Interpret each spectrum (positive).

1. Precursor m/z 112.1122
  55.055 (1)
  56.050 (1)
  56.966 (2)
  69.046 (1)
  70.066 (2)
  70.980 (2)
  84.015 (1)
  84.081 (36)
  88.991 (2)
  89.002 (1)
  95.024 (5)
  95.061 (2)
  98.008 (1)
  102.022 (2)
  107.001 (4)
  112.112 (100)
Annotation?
Ion formula C7H14N+; adduct and structure open. Possibly formed in the source. Retention 0.3 min.
Peak assignments: 112.112 precursor | 84.081 C5H10N+ (loss of C2H4) | 70.066 C4H8N+ (loss of C3H6)

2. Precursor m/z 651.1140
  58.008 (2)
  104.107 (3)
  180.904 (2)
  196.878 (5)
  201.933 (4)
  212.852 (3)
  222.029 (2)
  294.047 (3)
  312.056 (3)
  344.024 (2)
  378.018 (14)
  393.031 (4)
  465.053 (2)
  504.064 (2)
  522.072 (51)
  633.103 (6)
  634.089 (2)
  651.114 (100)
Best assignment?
C24H30FN2O14P2+ fits the precursor and fragments; [M+H]+ of C24H29FN2O14P2. Structure not assigned. Retention 0.3 min.
Peak assignments: 651.114 precursor | 633.103 C24H28FN2O13P2+ (loss of H2O) | 378.018 C16H10FNO7P+ | 104.107 C5H14NO+ | 58.008 C2HFN+

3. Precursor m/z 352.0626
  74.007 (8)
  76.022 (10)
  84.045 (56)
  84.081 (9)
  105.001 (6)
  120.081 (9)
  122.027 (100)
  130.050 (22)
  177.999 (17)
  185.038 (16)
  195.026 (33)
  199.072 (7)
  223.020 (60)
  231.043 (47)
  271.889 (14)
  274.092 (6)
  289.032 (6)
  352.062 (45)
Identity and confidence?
Ion formula C11H18N3O6S2+; adduct and structure open. Class: Carboxylic acids and derivatives. Retention 0.6 min.
Ranked candidates: 18% NC(CCC(=O)NC(CSSCC(N)C(=O)O)C(=O)O)C(=O)O as [M+H-H2O]+ | 8% NC(CCC(=O)NC1CSSCC(C(=O)O)NC1=O)C(=O)O as [M+H]+ | 74% something else
Peak assignments: 352.062 precursor | 289.032 C10H13N2O4S2+ (loss of CH5NO2) | 231.043 C8H11N2O4S+ (loss of C3H7NO2S) | 223.020 C6H11N2O3S2+ (loss of C5H7NO3) | 199.072 C8H11N2O4+ (loss of C3H7NO2S2) | 195.026 C5H11N2O2S2+ (loss of C6H7NO4) | 185.038 C7H9N2O2S+ (loss of C4H9NO4S) | 177.999 C5H8NO2S2+ (loss of C6H10N2O4) | 130.050 C5H8NO3+ | 122.027 C3H8NO2S+ | 120.081 C8H10N+ | 105.001 C3H5O2S+ | 84.081 C5H10N+ | 84.045 C4H6NO+ | 76.022 C2H6NS+ | 74.007 C2H4NS+

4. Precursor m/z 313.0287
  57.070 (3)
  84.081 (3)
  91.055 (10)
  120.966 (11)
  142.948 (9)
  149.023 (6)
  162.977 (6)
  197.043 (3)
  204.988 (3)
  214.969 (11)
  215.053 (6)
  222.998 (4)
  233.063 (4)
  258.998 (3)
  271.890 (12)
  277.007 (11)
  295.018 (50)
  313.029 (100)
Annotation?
Likely formula C7H15O10P ([M+Na]+, ion C7H15NaO10P+). Retention 0.7 min.
Ranked candidates for C7H15O10P [M+Na]+: 36% Sedoheptulose 7-phosphate, O=C(CO)C(O)C(O)C(O)C(O)COP(=O)(O)O | 13% O=P(O)(O)OCC1OC(O)(CO)C(O)C(O)C1O | 7% glycero-manno-heptose 7-phosphate, O=P(O)(O)OCC(O)C1OC(O)C(O)C(O)C1O | 6% O=P(O)(O)OC1C(O)OC(C(O)CO)C(O)C1O | 5% O=P(O)(O)OCC(O)C1OC(O)(CO)C(O)C1O | 33% something else
Peak assignments: 313.029 precursor | 295.018 C7H13NaO9P+ (loss of H2O) | 233.063 C7H14NaO7+ (loss of HPO3) | 222.998 C4H9NaO7P+ (loss of C3H6O3) | 215.053 C7H12NaO6+ (loss of H3PO4) | 204.988 C4H7NaO6P+ (loss of C3H8O4) | 162.977 C2H5NaO5P+ (loss of C5H10O5) | 91.055 C7H7+ | 57.070 C4H9+

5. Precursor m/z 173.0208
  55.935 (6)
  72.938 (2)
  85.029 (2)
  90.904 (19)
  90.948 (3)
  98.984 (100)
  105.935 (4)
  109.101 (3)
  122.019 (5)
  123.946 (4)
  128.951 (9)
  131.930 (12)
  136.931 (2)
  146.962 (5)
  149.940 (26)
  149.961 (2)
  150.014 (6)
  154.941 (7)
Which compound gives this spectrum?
Likely formula C3H9O6P ([M+H]+, ion C3H10O6P+). Retention 0.9 min.
Ranked candidates for C3H9O6P [M+H]+: 36% Glycerol 3-phosphate, O=P(O)(O)OCC(O)CO | 11% Glycerol 2-phosphate, O=P(O)(O)OC(CO)CO | 5% 1,2-dihydroxypropyl dihydrogen phosphate, CC(O)C(O)OP(=O)(O)O | 4% 1,1-dihydroxypropan-2-yl dihydrogen phosphate, CC(OP(=O)(O)O)C(O)O | 44% something else
Peak assignments: 98.984 H4O4P+ (loss of C3H6O2)

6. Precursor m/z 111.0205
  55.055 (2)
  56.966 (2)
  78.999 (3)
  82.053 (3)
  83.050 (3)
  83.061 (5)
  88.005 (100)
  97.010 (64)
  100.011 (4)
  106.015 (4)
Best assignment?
No annotation. Retention 1.0 min.

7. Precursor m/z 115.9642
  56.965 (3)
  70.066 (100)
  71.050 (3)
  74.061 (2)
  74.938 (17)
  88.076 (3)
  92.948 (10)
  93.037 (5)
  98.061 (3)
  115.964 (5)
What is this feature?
Not annotated. Retention 1.4 min.

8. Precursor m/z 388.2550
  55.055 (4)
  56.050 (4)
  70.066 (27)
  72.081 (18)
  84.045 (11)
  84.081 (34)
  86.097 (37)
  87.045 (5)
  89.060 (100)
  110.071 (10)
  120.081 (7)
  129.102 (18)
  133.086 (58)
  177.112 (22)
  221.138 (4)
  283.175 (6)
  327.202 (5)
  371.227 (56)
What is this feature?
Ion formula C16H38NO9+; adduct and structure open. Class: Organooxygen compounds. Retention 2.2 min.
Peak assignments: 371.227 C16H35O9+ (loss of NH3) | 327.202 C14H31O8+ (loss of C2H7NO) | 283.175 C12H27O7+ (loss of C4H11NO2) | 177.112 C8H17O4+ | 133.086 C6H13O3+ | 89.060 C4H9O2+ | 87.045 C4H7O2+

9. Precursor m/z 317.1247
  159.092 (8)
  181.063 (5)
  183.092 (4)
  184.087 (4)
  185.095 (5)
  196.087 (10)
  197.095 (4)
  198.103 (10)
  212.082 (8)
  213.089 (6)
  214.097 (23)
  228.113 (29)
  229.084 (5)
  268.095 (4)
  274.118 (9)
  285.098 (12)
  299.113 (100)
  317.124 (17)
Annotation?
Likely formula C15H16N4O4 ([M+H]+, ion C15H17N4O4+). Class: Pteridines and derivatives. Retention 2.3 min.
Peak assignments: 317.124 precursor | 299.113 C15H15N4O3+ (loss of H2O) | 285.098 C14H13N4O3+ (loss of CH4O) | 274.118 C14H16N3O3+ (loss of HNCO) | 228.113 C13H14N3O+ (loss of C2H3NO3) | 214.097 C12H12N3O+ (loss of C3H5NO3) | 212.082 C12H10N3O+ (loss of C3H7NO3) | 198.103 C12H12N3+ (loss of C3H5NO4) | 196.087 C12H10N3+ (loss of C3H7NO4) | 183.092 C12H11N2+ (loss of C3H6N2O4) | 159.092 C10H11N2+ (loss of C5H6N2O4)

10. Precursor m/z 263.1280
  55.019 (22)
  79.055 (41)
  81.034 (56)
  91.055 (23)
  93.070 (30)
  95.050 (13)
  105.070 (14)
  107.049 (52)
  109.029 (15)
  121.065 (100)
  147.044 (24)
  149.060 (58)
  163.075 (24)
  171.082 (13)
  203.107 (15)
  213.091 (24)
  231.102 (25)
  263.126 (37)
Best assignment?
Ion formula C15H19O4+; adduct and structure open. Retention 2.4 min.
Peak assignments: 263.126 precursor | 231.102 C14H15O3+ (loss of CH4O) | 213.091 C14H13O2+ (loss of CH6O2) | 203.107 C13H15O2+ (loss of C2H4O2) | 171.082 C12H11O+ (loss of C3H8O3) | 163.075 C10H11O2+ (loss of C5H8O2) | 149.060 C9H9O2+ (loss of C6H10O2) | 147.044 C9H7O2+ (loss of C6H12O2) | 121.065 C8H9O+ (loss of C7H10O3) | 109.029 C6H5O2+ (loss of C9H14O2) | 107.049 C7H7O+ (loss of C8H12O3) | 105.070 C8H9+ (loss of C7H10O4) | 95.050 C6H7O+ (loss of C9H12O3) | 93.070 C7H9+ (loss of C8H10O4) | 91.055 C7H7+ (loss of C8H12O4) | 81.034 C5H5O+ (loss of C10H14O3) | 79.055 C6H7+ (loss of C9H12O4) | 55.019 C3H3O+

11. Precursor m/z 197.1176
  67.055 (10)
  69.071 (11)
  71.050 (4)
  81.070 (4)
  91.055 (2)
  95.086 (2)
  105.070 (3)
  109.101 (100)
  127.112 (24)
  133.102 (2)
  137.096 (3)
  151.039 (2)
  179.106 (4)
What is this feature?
Ion formula C11H17O3+; adduct and structure open. Retention 2.4 min.
Peak assignments: 179.106 C11H15O2+ (loss of H2O) | 127.112 C8H15O+ (loss of C3H2O2) | 109.101 C8H13+ (loss of C3H4O3) | 69.071 C5H9+ (loss of C6H8O3) | 67.055 C5H7+ (loss of C6H10O3)

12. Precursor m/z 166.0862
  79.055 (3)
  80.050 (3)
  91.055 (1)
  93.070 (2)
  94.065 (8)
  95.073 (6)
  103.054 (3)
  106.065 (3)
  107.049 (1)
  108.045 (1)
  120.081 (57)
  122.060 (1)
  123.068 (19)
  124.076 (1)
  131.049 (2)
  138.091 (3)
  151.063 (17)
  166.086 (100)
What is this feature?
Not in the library, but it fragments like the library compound (COc1cccc2c1CCN2) offset by +15.9949 = +O. (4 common, 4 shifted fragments) Formula C9H11NO2, [M+H]+. Treat the relationship as a lead only. Retention 2.6 min.
Peak assignments: 166.086 precursor | 151.063 C8H9NO2+• | 138.091 C8H12NO+ (loss of CO) | 122.060 C7H8NO+ (loss of C2H4O) | 120.081 C8H10N+ (loss of CH2O2) | 107.049 C7H7O+ (loss of C2H5NO) | 103.054 C8H7+ (loss of CH5NO2) | 94.065 C6H8N+ (loss of C3H4O2) | 93.070 C7H9+ (loss of C2H3NO2) | 91.055 C7H7+ (loss of C2H5NO2)

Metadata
Organism: Golden Syrian hamster
Mass spectrometer: Q Exactive Plus
Study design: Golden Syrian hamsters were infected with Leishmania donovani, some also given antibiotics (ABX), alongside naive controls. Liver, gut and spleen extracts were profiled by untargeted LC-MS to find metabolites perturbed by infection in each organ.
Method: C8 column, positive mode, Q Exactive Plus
Health: infected with Leishmania donovani
Material: liver
Treatment: antibiotics
Dataset: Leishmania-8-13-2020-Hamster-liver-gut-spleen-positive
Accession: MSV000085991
